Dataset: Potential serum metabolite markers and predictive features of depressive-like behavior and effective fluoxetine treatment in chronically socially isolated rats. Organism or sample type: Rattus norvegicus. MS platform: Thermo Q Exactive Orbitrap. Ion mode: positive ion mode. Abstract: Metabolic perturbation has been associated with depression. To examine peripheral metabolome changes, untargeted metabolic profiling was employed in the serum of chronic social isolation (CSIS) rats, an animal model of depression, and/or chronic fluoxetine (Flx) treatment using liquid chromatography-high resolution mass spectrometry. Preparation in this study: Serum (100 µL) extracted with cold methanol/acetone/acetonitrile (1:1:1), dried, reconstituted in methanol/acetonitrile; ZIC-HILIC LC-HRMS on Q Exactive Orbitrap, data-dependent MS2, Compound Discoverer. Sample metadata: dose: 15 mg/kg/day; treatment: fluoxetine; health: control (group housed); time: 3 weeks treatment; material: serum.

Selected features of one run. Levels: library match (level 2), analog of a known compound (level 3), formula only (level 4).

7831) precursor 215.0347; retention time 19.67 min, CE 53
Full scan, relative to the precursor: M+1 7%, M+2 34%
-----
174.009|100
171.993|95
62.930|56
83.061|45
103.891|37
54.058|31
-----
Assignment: No annotation.

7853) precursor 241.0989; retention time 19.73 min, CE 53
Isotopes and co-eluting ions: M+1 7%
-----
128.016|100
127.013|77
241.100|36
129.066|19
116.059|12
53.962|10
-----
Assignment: Unknown.

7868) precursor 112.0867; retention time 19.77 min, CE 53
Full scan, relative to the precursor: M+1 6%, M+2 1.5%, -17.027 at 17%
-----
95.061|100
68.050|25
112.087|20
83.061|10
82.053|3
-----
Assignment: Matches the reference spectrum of Histamine. Formula C5H9N3, ion [M+H]+, structure NCCc1c[nH]cn1.
Peak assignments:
  m/z 68.050 C4H6N+ (loss of CH4N2)
  m/z 83.061 C4H7N2+ (loss of CH3N)
  m/z 95.061 C5H7N2+ (loss of NH3)
  m/z 112.087 precursor

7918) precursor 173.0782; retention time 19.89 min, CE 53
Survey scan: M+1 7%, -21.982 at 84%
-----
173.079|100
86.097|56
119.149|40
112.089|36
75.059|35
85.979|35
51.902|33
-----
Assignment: Unassigned.

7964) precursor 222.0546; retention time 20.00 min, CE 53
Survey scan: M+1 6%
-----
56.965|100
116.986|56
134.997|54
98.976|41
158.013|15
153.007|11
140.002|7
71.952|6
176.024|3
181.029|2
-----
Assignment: No annotation.

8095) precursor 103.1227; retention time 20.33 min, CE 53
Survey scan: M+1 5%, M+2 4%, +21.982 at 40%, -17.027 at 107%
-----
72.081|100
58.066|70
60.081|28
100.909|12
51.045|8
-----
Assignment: Likely formula C5H14N2 ([M+H]+, ion C5H15N2+). Class: Organonitrogen compounds.
Peak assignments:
  m/z 58.066 C3H8N+ (loss of C2H7N)
  m/z 60.081 C3H10N+ (loss of C2H5N)
  m/z 72.081 C4H10N+ (loss of CH5N)

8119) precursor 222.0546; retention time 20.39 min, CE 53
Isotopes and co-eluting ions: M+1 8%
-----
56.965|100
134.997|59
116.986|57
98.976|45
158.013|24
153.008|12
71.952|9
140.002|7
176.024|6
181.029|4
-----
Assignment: Not annotated.

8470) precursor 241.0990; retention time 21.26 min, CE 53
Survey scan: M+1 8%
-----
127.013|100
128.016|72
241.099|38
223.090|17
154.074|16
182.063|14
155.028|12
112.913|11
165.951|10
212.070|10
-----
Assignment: No annotation.

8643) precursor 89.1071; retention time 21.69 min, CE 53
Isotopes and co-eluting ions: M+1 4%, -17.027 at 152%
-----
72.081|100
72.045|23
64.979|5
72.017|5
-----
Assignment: Likely formula C4H12N2 ([M+H]+, ion C4H13N2+).
Peak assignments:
  m/z 72.081 C4H10N+ (loss of NH3)
Ranked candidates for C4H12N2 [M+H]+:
  Putrescine, NCCCCN: 0.16
  1,1-Dimethylethylenediamine, CN(C)CCN: 0.04
  N-Ethylethylenediamine, CCNCCN: 0.03
  something else: 0.77

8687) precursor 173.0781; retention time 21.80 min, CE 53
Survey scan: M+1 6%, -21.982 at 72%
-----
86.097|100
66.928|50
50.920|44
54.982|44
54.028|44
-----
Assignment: No confident match or formula.

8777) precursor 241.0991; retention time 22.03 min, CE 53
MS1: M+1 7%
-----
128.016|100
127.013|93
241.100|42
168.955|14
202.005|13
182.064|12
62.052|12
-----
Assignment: No confident match or formula.

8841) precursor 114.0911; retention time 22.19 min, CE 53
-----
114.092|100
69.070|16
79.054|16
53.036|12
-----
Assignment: Composition C6H12NO+; not identified further.
Peak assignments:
  m/z 69.070 C5H9+ (loss of CH3NO)
  m/z 79.054 C6H7+ (loss of H2O + NH3)
  m/z 114.092 precursor

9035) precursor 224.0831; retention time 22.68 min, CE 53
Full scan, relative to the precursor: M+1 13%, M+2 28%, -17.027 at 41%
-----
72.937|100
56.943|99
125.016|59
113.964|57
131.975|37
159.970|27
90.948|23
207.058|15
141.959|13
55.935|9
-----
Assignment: No annotation.

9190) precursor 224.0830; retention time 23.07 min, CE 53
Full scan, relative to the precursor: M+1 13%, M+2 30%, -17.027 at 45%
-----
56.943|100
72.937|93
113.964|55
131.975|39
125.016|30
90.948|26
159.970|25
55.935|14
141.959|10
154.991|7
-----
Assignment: Not annotated.

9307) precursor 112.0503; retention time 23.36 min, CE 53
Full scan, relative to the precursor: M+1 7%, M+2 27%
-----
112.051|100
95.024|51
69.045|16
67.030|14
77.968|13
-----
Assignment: Likely formula C4H5N3O ([M+H]+, ion C4H6N3O+).
Peak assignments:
  m/z 67.030 C3H3N2+ (loss of CH3NO)
  m/z 69.045 C3H5N2+ (loss of HNCO)
  m/z 95.024 C4H3N2O+ (loss of NH3)
  m/z 112.051 precursor
Ranked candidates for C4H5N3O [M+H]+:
  Cytosine, N=c1ccnc(O)[nH]1: 0.34
  something else: 0.66

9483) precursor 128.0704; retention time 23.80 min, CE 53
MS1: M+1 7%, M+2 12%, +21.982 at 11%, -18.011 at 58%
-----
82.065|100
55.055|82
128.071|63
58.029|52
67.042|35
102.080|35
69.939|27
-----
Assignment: Not annotated.

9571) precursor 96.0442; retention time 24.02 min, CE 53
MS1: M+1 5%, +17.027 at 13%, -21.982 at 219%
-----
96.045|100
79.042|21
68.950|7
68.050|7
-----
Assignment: Composition C5H6NO+; not identified further. Possibly formed in the source.
Peak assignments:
  m/z 68.050 C4H6N+ (loss of CO)
  m/z 79.042 C5H5N+•
  m/z 96.045 precursor

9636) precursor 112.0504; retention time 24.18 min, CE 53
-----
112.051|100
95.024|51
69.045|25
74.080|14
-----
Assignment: Likely formula C4H5N3O ([M+H]+, ion C4H6N3O+).
Peak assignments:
  m/z 69.045 C3H5N2+ (loss of HNCO)
  m/z 95.024 C4H3N2O+ (loss of NH3)
  m/z 112.051 precursor
Ranked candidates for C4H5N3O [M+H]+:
  Cytosine, N=c1ccnc(O)[nH]1: 0.41
  Imexon, NC1=NC(=O)N2CC12: 0.10
  something else: 0.49

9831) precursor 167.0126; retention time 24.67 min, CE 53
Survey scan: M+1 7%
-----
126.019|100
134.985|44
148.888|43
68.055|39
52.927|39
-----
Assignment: Unassigned.

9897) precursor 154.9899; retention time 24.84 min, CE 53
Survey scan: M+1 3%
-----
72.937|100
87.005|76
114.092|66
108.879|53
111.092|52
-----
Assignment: Unassigned.
